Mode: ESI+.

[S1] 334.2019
    317.175;100 (C19H25O4+ (NH3 lost))
    318.178;46
    193.087;12 (C11H13O3+ (C8H15NO lost))
    275.128;7 (C16H19O4+ (C3H9N lost))
    151.076;7 (C9H11O2+ (C10H17NO2 lost))
    257.118;7 (C16H17O3+ (C3H11NO lost))
    97.065;6 (C6H9O+)
    123.081;6
    115.076;6 (C6H11O2+)
    101.060;5 (C5H9O2+)
    247.133;4 (C15H19O3+ (C4H9NO lost))
    229.123;4 (C15H17O2+ (C4H11NO2 lost))
    95.086;4 (C7H11+)
ID: C19H28NO4+; most likely C19H24O4 as [M+NH4]+. No structure assigned. Confidence 0.98. RT 320 s.

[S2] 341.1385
    341.139;100 (C20H21O5+ (precursor))
    313.144;14 (C19H21O4+ (CO lost))
    314.148;4
    163.076;3 (C10H11O2+ (C10H10O3 lost))
    105.034;2 (C7H5O+)
    326.115;2 (C19H18O5+•)
    327.118;1
    183.063;1
ID: Composition C20H21O5+; not identified further. Confidence 0.98. RT 316 s.

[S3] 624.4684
    281.248;100 (C18H33O2+)
    282.251;11
    89.060;11 (C4H9O2+)
    133.086;7 (C6H13O3+)
ID: C32H66NO10+; most likely C32H62O10 as [M+NH4]+. No structure assigned. Confidence 0.99. RT 417 s.
Ranked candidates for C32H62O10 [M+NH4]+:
  CCCCCCC=CCCCCCCCC(=O)OCCOCCOCCOCCOCCOCCOCCOCCO (in silico) 18%
  other 82%

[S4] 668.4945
    281.248;100 (C18H33O2+)
    89.060;18 (C4H9O2+)
    282.251;11
    133.086;8 (C6H13O3+)
ID: C34H70NO11+; most likely C34H66O11 as [M+NH4]+. No structure assigned. Confidence 0.94. RT 415 s.

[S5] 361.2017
    231.102;100 (C14H15O3+ (C7H14O2 lost))
    243.139;83 (C16H19O2+ (C5H10O3 lost))
    163.076;78 (C10H11O2+ (C11H18O3 lost))
    287.128;44 (C17H19O4+ (C4H10O lost))
    343.155;37
    245.082;30 (C14H13O4+ (C7H16O lost))
    105.034;26 (C7H5O+)
    227.071;20
    259.133;19 (C16H19O3+ (C5H10O2 lost))
    344.158;15
    229.086;13 (C14H13O3+ (C7H16O2 lost))
    255.175;13 (C18H23O+ (C3H6O4 lost))
    241.122;12 (C16H17O2+ (C5H12O3 lost))
    97.065;11 (C6H9O+)
ID: C21H29O5+; most likely C21H28O5 as [M+H]+. No structure assigned. Confidence 0.95. RT 389 s.

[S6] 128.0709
    128.071;100 (C6H10NO2+ (precursor))
    100.076;78 (C5H10NO+ (CO lost))
    72.081;44 (C4H10N+ (C2O2 lost))
    100.025;21
    82.014;15
    84.081;13 (C5H10N+ (CO2 lost))
    86.993;13
    110.009;13
    110.060;12 (C6H8NO+ (H2O lost))
    105.003;9
    82.065;9 (C5H8N+ (CH2O2 lost))
    81.070;8
    86.097;7
    68.983;5
ID: Composition C6H10NO2+; not identified further. Confidence 0.97. RT 59 s.

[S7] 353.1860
    353.187;100 (C21H25N2O3+ (precursor))
    325.191;20 (C20H25N2O2+ (CO lost))
    311.138;14
    283.144;9 (C17H19N2O2+ (C4H6O lost))
    312.143;7
    338.163;7 (C20H22N2O3+•)
    307.182;7 (C20H23N2O+ (CH2O2 lost))
    298.179;7
    326.196;6
    308.164;4
    336.160;4 (C21H22NO3+ (NH3 lost))
    339.167;4
    310.170;3 (C19H22N2O2+•)
    311.171;3
ID: C21H25N2O3+; most likely C21H24N2O3 as [M+H]+. No structure assigned. Confidence 0.97. RT 258 s.

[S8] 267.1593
    209.118;100 (C12H17O3+ (C3H6O lost))
    123.081;43
    267.156;32
    121.101;24 (C9H13+ (C6H10O4 lost))
    101.060;20 (C5H9O2+ (C10H14O2 lost))
    191.107;19 (C12H15O2+ (C3H8O2 lost))
    105.034;19 (C7H5O+ (C8H18O3 lost))
    99.044;18 (C5H7O2+ (C10H16O2 lost))
    97.065;17 (C6H9O+ (C9H14O3 lost))
    249.149;17 (C15H21O3+ (H2O lost))
    72.081;16
    163.112;14 (C11H15O+ (C4H8O3 lost))
    167.107;13 (C10H15O2+ (C5H8O2 lost))
    113.060;13 (C6H9O2+ (C9H14O2 lost))
ID: Composition C15H23O4+; not identified further. Confidence 1.00. RT 183 s.

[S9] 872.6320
    309.279;100 (C20H37O2+)
    89.060;31 (C4H9O2+)
    133.086;16 (C6H13O3+)
    310.283;10
    87.044;5 (C4H7O2+)
ID: C44H90NO15+; most likely C44H86O15 as [M+NH4]+. No structure assigned. Confidence 0.91. RT 444 s.
Ranked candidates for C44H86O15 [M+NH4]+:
  CCCCCCCCC=CCCCCCCCC(=O)OCCOCCOCCOCCOCCOCCOCCOCCOCCOCCOCCOCCOCCO (in silico) 20%
  other 80%

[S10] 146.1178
    86.097;100 (C5H12N+ (C2H4O2 lost))
    100.112;7 (C6H14N+ (CH2O2 lost))
    88.112;5 (C5H14N+ (C2H2O2 lost))
    146.118;4 (C7H16NO2+ (precursor))
ID: Composition C7H16NO2+; not identified further. Confidence 1.00. RT 52 s.

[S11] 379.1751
    155.071;100 (C8H11O3+)
    95.049;32 (C6H7O+)
    127.076;29 (C7H11O2+)
    305.138;28 (C17H21O5+ (C3H6O2 lost))
    277.144;26 (C16H21O4+ (C4H6O3 lost))
    85.065;22 (C5H9O+)
    97.065;14 (C6H9O+)
    99.044;13 (C5H7O2+)
    67.055;12 (C5H7+)
    57.034;11 (C3H5O+)
    101.060;10 (C5H9O2+)
    123.081;10
    361.166;9 (C20H25O6+ (H2O lost))
    259.133;8 (C16H19O3+ (C4H8O4 lost))
ID: C20H27O7+; most likely C20H26O7 as [M+H]+. No structure assigned. Confidence 0.89. RT 300 s.

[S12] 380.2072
    261.113;100 (C15H17O4+ (C5H13NO2 lost))
    233.118;38 (C14H17O3+ (C6H13NO3 lost))
    219.065;22 (C12H11O4+ (C8H19NO2 lost))
    275.128;17 (C16H19O4+ (C4H11NO2 lost))
    97.065;10 (C6H9O+)
    99.044;8 (C5H7O2+)
    262.116;8
    123.081;8
    163.075;7 (C10H11O2+)
    101.060;6 (C5H9O2+)
    205.122;6
    113.060;5 (C6H9O2+)
    55.055;4 (C4H7+)
    95.086;4 (C7H11+)
ID: C20H30NO6+; most likely C20H26O6 as [M+NH4]+. No structure assigned. Confidence 0.97. RT 260 s.

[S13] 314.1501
    314.150;100 (C17H20N3O3+ (precursor))
    272.103;70 (C14H14N3O3+ (C3H6 lost))
    271.096;41 (C14H13N3O3+•)
    149.060;18 (C9H9O2+ (C8H11N3O lost))
    220.098;9 (C12H14NO3+ (C5H6N2 lost))
    273.105;4
    181.086;3 (C10H13O3+ (C7H7N3 lost))
    286.121;3
ID: Formula C17H19N3O3 ([M+H]+), rings plus double bonds: 10. No structure assigned. RT 180 s.

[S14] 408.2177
    408.217;100 (C25H30NO4+ (precursor))
    97.065;23 (C6H9O+)
    99.044;10 (C5H7O2+)
    109.065;9 (C7H9O+)
    123.081;8
    95.086;8 (C7H11+)
    113.060;7 (C6H9O2+)
    101.060;6 (C5H9O2+)
    111.081;5 (C7H11O+)
    55.055;5 (C4H7+)
    71.050;4 (C4H7O+)
    125.060;4 (C7H9O2+)
    85.028;4 (C4H5O2+)
    159.974;4
ID: The ion is best explained as C25H30NO4+. RT 218 s.

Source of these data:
Organism or sample type: Homo sapiens
Acquired on: Q Exactive
Sample: material: tooth crown (enamel and dentin); treatment: peroxymonosulfate bleaching; method: C18 LC-MS/MS positive mode DDA, Q Exactive
Data set: phase 3 300 human teeth samples
